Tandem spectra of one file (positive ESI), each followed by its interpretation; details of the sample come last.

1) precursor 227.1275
191.1068 [100](C12H15O2+ loss of 2 H2O)  85.0654 [83](C5H9O+ loss of C7H10O3)  209.1171 [78](C12H17O3+ loss of H2O)  149.0963 [55](C10H13O+ loss of C2H6O3)  167.1068 [51](C10H15O2+ loss of C2H4O2)  227.1276 [49](precursor)  131.0858 [46](C10H11+ loss of C2H8O4)  163.1119 [28](C11H15O+ loss of CH2O2 + H2O)  145.1012 [26](C11H13+ loss of CH6O4)  208.9440 [14]  111.0446 [13](C6H7O2+ loss of C6H12O2)  121.1014 [12]  71.0497 [11](C4H7O+ loss of C8H12O3)  203.9383 [10]  67.0549 [9](C5H7+ loss of C7H12O4)  107.0860 [9]  173.0963 [8](C12H13O+ loss of 3 H2O)  185.9276 [8]
Result: Tentative: 12-hydroxyjasmonic acid (C12H18O4, [M+H]+), O=C(O)CC1CCC(=O)C1CC=CCCO, or a close isomer. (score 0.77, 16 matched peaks). tR 8.0 min.

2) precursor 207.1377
207.1380 [100](precursor)  95.0861 [82](C7H11+ loss of C6H8O2)  123.0806 [65](C8H11O+ loss of C5H8O)  123.1171 [45](C9H15+ loss of C4H4O2)  85.0290 [42](C4H5O2+ loss of C9H14)  149.0963 [41](C10H13O+ loss of C3H6O)  189.1275 [33](C13H17O+ loss of H2O)  115.9643 [21]  161.1324 [20](C12H17+ loss of CH2O2)  119.0856 [19](C9H11+ loss of C4H8O2)  147.1168 [18](C11H15+ loss of C2H4O2)  109.1016 [18](C8H13+ loss of C5H6O2)  67.0548 [14](C5H7+ loss of C8H12O2)  85.0651 [13](C5H9O+ loss of C8H10O)  135.1168 [12](C10H15+ loss of C3H4O2)  107.0859 [11](C8H11+ loss of C5H8O2)  165.1272 [10](C11H17O+ loss of C2H2O)  147.0804 [9](C10H11O+ loss of C3H8O)
Result: The ion is C13H19O2+. tR 8.3 min.

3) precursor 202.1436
184.1333 [100](C10H18NO2+ loss of H2O)  128.9509 [37]  121.1014 [22](C9H13+ loss of CH7NO3)  139.1117 [18](C9H15O+ loss of CH5NO2)  138.1278 [15](C9H16N+ loss of CH2O2 + H2O)  146.9614 [14]  156.1384 [14](C9H18NO+ loss of CH2O2)  158.9613 [12]  149.0962 [8](C10H13O+ loss of 2 H2O + NH3)  166.1227 [7](C10H16NO+ loss of 2 H2O)  130.9492 [7]  167.1066 [6](C10H15O2+ loss of H2O + NH3)  160.9657 [5]  81.0704 [5](C6H9+ loss of C4H11NO3)  114.9716 [4]  97.1017 [4](C7H13+ loss of C3H7NO3)  69.0705 [4]  107.0860 [4]
Result: Likely formula C10H19NO3 ([M+H]+, ion C10H20NO3+). tR 8.9 min.
Candidates for C10H19NO3 [M+H]+, with the chance of each: 46% 10-amino-10-oxodecanoic acid, NC(=O)CCCCCCCCC(=O)O; 54% none of these

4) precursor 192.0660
146.0601 [100](C9H8NO+ loss of CH2O2)  128.0194 [38]  174.0551 [12](C10H8NO2+ loss of H2O)  110.0090 [11]  192.0678 [5](precursor)  146.0300 [5]  100.0250 [3]  123.9645 [3]  82.0144 [3]  169.0347 [2]  168.9400 [2]  151.0356 [2]  166.9880 [1]  68.9828 [1]  148.9768 [1]  86.9934 [1]
Result: Likely formula C10H9NO3 ([M+H]+, ion C10H10NO3+). Likely class: Indoles and derivatives. tR 7.9 min.
Candidates for C10H9NO3 [M+H]+, with the chance of each: 21% 5-hydroxyindole-3-acetic acid, O=C(O)Cc1c[nH]c2ccc(O)cc12; 9% (2-oxo-2,3-dihydro-1H-indol-3-yl)acetic acid, O=C(O)CC1C(O)=Nc2ccccc21; 70% none of these

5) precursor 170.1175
125.0964 [100](C8H13O+ loss of CH3NO)  170.1176 [98](precursor)  107.0860 [91](C8H11+ loss of CH5NO2)  97.1017 [90](C7H13+ loss of C2H3NO2)  146.9818 [84]  124.1123 [58](C8H14N+ loss of CH2O2)  83.0861 [54](C6H11+ loss of C3H5NO2)  128.9713 [51]  142.1227 [47](C8H16NO+ loss of CO)  135.0805 [46](C9H11O+ loss of H2O + NH3)  79.0549 [30](C6H7+ loss of C3H9NO2)  153.0913 [28](C9H13O2+ loss of NH3)  152.1072 [23](C9H14NO+ loss of H2O)  87.9452 [23]  67.0549 [20](C5H7+ loss of C4H9NO2)  55.0549 [19](C4H7+ loss of C5H9NO2)  93.0704 [19](C7H9+ loss of C2H7NO2)  128.9510 [17]
Result: The ion is C9H16NO2+. tR 8.1 min.

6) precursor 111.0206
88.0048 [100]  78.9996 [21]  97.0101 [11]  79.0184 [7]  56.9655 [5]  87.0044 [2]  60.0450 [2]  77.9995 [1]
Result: No confident match or formula. tR 8.3 min.

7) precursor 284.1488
167.0703 [100](C9H11O3+ loss of C5H11NO2)  76.0763 [56](C3H10NO+)  266.1385 [52](C14H20NO4+ loss of H2O)  284.1491 [24](precursor)  209.0809 [18](C11H13O4+ loss of C3H9NO)  58.0658 [8](C3H8N+)  177.0547 [8]  81.0704 [5](C6H9+)  145.0902 [3]  85.9124 [3]  85.9741 [3]  207.0470 [3]
Result: Ion formula probably C14H22NO5+. tR 7.7 min.
Candidates for C14H21NO5 [M+H]+, with the chance of each: 40% Cc1cc(=O)c(O)c(C(C)(C)CC(=O)NCC(C)O)o1; 60% none of these

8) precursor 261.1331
71.0862 [100](C5H11+ loss of C7H10O6)  99.0809 [81](C6H11O+ loss of C6H10O5)  97.0289 [21](C5H5O2+ loss of C7H16O4)  127.0391 [19](C6H7O3+ loss of C6H14O3)  85.0290 [15](C4H5O2+ loss of C8H16O4)  69.0341 [13](C4H5O+ loss of C8H16O5)  109.0287 [13](C6H5O2+ loss of C6H16O4)  81.0340 [10](C5H5O+ loss of C7H16O5)  117.0913 [9](C6H13O2+ loss of C6H8O4)  243.1227 [8](C12H19O5+ loss of H2O)  261.1335 [7](precursor)  99.0445 [6](C5H7O2+ loss of C7H14O4)  240.0752 [6]  145.0496 [5](C6H9O4+ loss of C6H12O2)  201.0069 [5]  182.9966 [4]  219.0175 [4]  210.0649 [3]
Result: The ion is C12H21O6+. tR 8.0 min.

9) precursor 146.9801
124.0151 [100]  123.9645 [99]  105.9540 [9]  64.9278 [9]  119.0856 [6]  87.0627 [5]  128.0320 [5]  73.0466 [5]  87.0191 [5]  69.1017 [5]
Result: Not annotated. tR 8.6 min.

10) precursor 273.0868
245.0922 [100](C13H13N2O3+ loss of CO)  227.0817 [70](C13H11N2O2+ loss of CH2O2)  159.0918 [55](C10H11N2+ loss of C4H2O4)  249.9258 [50]  185.0712 [36](C11H9N2O+ loss of C3H4O3)  170.0601 [35](C11H8NO+ loss of C3H5NO3)  221.9308 [32]  273.0870 [30](precursor)  187.0865 [26](C11H11N2O+ loss of C3H2O3)  200.0707 [21](C12H10NO2+ loss of C2H3NO2)  184.0760 [19](C12H10NO+ loss of C2H3NO3)  255.0762 [19]  204.9283 [18]  201.1023 [17](C12H13N2O+ loss of C2O3)  130.0655 [17](C9H8N+ loss of C5H5NO4)  231.0766 [16](C12H11N2O3+ loss of C2H2O)  188.0708 [13](C11H10NO2+ loss of C3H3NO2)  231.9292 [11]
Result: The ion is C14H13N2O4+. tR 8.7 min.

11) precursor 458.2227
261.1332 [100](C12H21O6+ loss of C6H15NO6)  99.0809 [41](C6H11O+)  243.1227 [36](C12H19O5+)  127.0393 [35](C6H7O3+)  71.0861 [26](C5H11+)  145.0496 [23](C6H9O4+)  85.0291 [19](C4H5O2+)  97.0289 [19](C5H5O2+)  109.0287 [10](C6H5O2+)  117.0912 [8](C6H13O2+)  69.0341 [8](C4H5O+)  99.0446 [4](C5H7O2+)  81.0341 [4](C5H5O+)  282.7303 [4]  155.9261 [4]  196.9902 [3]  197.0403 [3]  202.8634 [3]
Result: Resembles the [M+NH4]+ spectrum of Glucopyranoside, alpha-D-glucopyranosyl, 3-(2-methylpropanoate) (CC(C)C(=O)OC1C(O)C(CO)OC(OC2OC(CO)C(O)C(O)C2O)C1O, m/z 430.1919); the precursor differs by +C2H4. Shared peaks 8, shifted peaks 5. That gives C18H32O12 ([M+NH4]+). Treat the relationship as a lead only. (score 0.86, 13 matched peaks). tR 8.0 min.

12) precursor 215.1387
197.1286 [100](C10H17N2O2+ loss of H2O)  215.1391 [15](precursor)  179.1180 [14](C10H15N2O+ loss of 2 H2O)  95.0859 [4](C7H11+ loss of C3H8N2O3)  74.0969 [4](C4H12N+ loss of C6H7NO3)  81.0708 [4]  196.8284 [4]  102.9949 [3]  106.1420 [3]
Result: [M+H]+ of C10H18N2O3: Dethiobiotin, CC1NC(=O)NC1CCCCCC(=O)O. Likely class: Fatty Acyls. tR 8.3 min.
Candidates for C10H18N2O3 [M+H]+, with the chance of each: 92% Dethiobiotin, CC1NC(=O)NC1CCCCCC(=O)O; 8% none of these

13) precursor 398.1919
398.1920 [100](precursor)  88.0398 [98](C3H6NO2+)  135.0441 [82](C8H7O2+)  131.1181 [77](C6H15N2O+)  107.0495 [75](C7H7O+)  114.0917 [58](C6H12NO+)  250.0707 [57]  380.1815 [52](C18H26N3O6+ loss of H2O)  268.0814 [49]  222.0760 [47](C11H12NO4+ loss of C7H16N2O3)  204.0655 [45](C11H10NO3+ loss of C7H18N2O4)  134.0450 [45](C4H8NO4+)  70.0294 [30](C3H4NO+)  116.0345 [25](C4H6NO3+)  72.0815 [22](C4H10N+)  157.0973 [21](C7H13N2O2+)  265.1543 [18]  74.0243 [18](C2H4NO2+)
Result: Ion formula probably C18H28N3O7+. tR 7.6 min.

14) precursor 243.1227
243.1234 [100](precursor)  81.0341 [89](C5H5O+ loss of C7H14O4)  109.0288 [76](C6H5O2+ loss of C6H14O3)  99.0809 [49](C6H11O+ loss of C6H8O4)  71.0862 [47](C5H11+ loss of C7H8O5)  69.0342 [30](C4H5O+ loss of C8H14O4)  127.0392 [17](C6H7O3+ loss of C6H12O2)  97.0289 [16](C5H5O2+ loss of C7H14O3)  117.0914 [8](C6H13O2+ loss of C6H6O3)  99.0446 [7](C5H7O2+ loss of C7H12O3)  71.0499 [5](C4H7O+ loss of C8H12O4)  53.0394 [4](C4H5+ loss of C8H14O5)  85.0290 [4](C4H5O2+ loss of C8H14O3)  220.0929 [3]  98.9845 [3]  219.9674 [3]  130.0080 [2]  170.8990 [2]
Result: The ion is C12H19O5+. tR 7.9 min.

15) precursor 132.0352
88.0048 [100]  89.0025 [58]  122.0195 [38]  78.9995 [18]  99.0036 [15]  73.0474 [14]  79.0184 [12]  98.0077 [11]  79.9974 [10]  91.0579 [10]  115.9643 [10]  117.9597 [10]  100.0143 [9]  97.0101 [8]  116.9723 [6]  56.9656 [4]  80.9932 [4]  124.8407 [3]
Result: Not annotated. tR 8.4 min.

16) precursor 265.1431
265.1433 [100](precursor)  135.0805 [64](C9H11O+ loss of C6H10O3)  247.1327 [63](C15H19O3+ loss of H2O)  175.0753 [62](C11H11O2+ loss of C4H10O2)  203.1067 [53](C13H15O2+ loss of C2H6O2)  187.1116 [47](C13H15O+ loss of C2H6O3)  241.9174 [47]  183.9121 [43]  201.1275 [43](C14H17O+ loss of CH2O2 + H2O)  161.0961 [41](C11H13O+ loss of C4H8O3)  165.0912 [41](C10H13O2+ loss of C5H8O2)  229.1222 [37](C15H17O2+ loss of 2 H2O)  175.1116 [34](C12H15O+ loss of C3H6O3)  159.1164 [28](C12H15+ loss of C3H6O4)  217.1222 [28](C14H17O2+ loss of CH4O2)  119.0859 [26](C9H11+ loss of C6H10O4)  193.0863 [25](C11H13O3+ loss of C4H8O)  173.0965 [24](C12H13O+ loss of C3H8O3)
Result: The ion is C15H21O4+. tR 7.9 min.

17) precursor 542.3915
213.1598 [100](C11H21N2O2+)  312.2282 [50](C16H30N3O3+)  185.1649 [44](C10H21N2O+)  72.0815 [44](C4H10N+)  171.1491 [23](C9H19N2O+)  199.1442 [20](C10H19N2O2+)  215.7892 [16]  86.0970 [13](C5H12N+)  231.1706 [13](C11H23N2O3+)  411.2971 [10](C21H39N4O4+ loss of C6H13NO2)  267.2067 [8](C15H27N2O2+)  330.2387 [6](C16H32N3O4+)  383.3034 [5](C20H39N4O3+ loss of C7H13NO3)  519.9324 [5]  404.6609 [5]  182.9967 [5]  173.1335 [5](C13H17+)  222.2014 [4]
Result: Likely formula C27H51N5O6 ([M+H]+, ion C27H52N5O6+). tR 8.1 min.

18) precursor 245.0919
159.0917 [100](C10H11N2+ loss of C3H2O3)  227.0815 [69](C13H11N2O2+ loss of H2O)  245.0919 [51](precursor)  185.0710 [45](C11H9N2O+ loss of C2H4O2)  184.0757 [25](C12H10NO+ loss of CH3NO2)  201.1022 [24](C12H13N2O+ loss of CO2)  221.9308 [18]  132.0809 [12](C9H10N+ loss of C4H3NO3)  200.0704 [10](C12H10NO2+ loss of CH3NO)  160.0759 [7](C10H10NO+ loss of C3H3NO2)  221.9446 [5]  199.0867 [5](C12H11N2O+ loss of CH2O2)  158.0840 [4]  156.0811 [3]  170.0598 [2]  181.0759 [2]  157.0760 [2]  203.9332 [2]
Result: The ion is C13H13N2O3+. tR 8.7 min.

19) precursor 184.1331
184.1334 [100](precursor)  121.1014 [74](C9H13+ loss of CH5NO2)  139.1118 [61](C9H15O+ loss of CH3NO)  138.1277 [57](C9H16N+ loss of CH2O2)  156.1384 [31](C9H18NO+ loss of CO)  97.1016 [25](C7H13+ loss of C3H5NO2)  93.0703 [24](C7H9+ loss of C3H9NO2)  81.0705 [21](C6H9+ loss of C4H9NO2)  69.0705 [19](C5H9+ loss of C5H9NO2)  149.0961 [18](C10H13O+ loss of H2O + NH3)  166.1227 [13](C10H16NO+ loss of H2O)  141.9834 [12]  111.1172 [12](C8H15+ loss of C2H3NO2)  97.0652 [11](C6H9O+ loss of C4H9NO)  113.9641 [11]  100.0760 [11](C5H10NO+ loss of C5H8O)  107.0858 [9](C8H11+ loss of C2H7NO2)  79.0548 [9](C6H7+ loss of C4H11NO2)
Result: The ion is C10H18NO2+. tR 8.9 min.

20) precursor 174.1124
86.0970 [100](C5H12N+ loss of C3H4O3)  148.9771 [47]  132.1021 [44](C6H14NO2+ loss of C2H2O)  130.9666 [38]  128.1073 [32](C7H14NO+ loss of CH2O2)  150.9728 [19]  151.0177 [10]  150.0143 [10]  122.0195 [7]  89.9404 [6]  133.0067 [4]  112.9563 [4]  132.0040 [3]  156.1022 [3]  123.0225 [3]  104.0089 [2]  102.8689 [2]  151.9629 [2]
Result: Likely formula C8H15NO3 ([M+H]+, ion C8H16NO3+). Likely class: Carboxylic acids and derivatives. tR 8.1 min.
Candidates for C8H15NO3 [M+H]+, with the chance of each: 36% N-acetyl-l-leucine, CC(=O)NC(CC(C)C)C(=O)O; 12% N-Acetyl-allo-isoleucine, CCC(C)C(NC(C)=O)C(=O)O; 6% N-acetyl-d-norleucine, CCCCC(NC(C)=O)C(=O)O; 46% none of these

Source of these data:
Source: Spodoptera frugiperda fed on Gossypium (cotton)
Acquired on: Q Exactive
Preparation in this study: C18 reversed-phase UPLC on a Thermo Q Exactive, positive polarity, data-dependent MS/MS.
Run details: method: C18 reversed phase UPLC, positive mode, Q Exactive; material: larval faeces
Study: Massive Cotton pos gutcontent faeces
Accession: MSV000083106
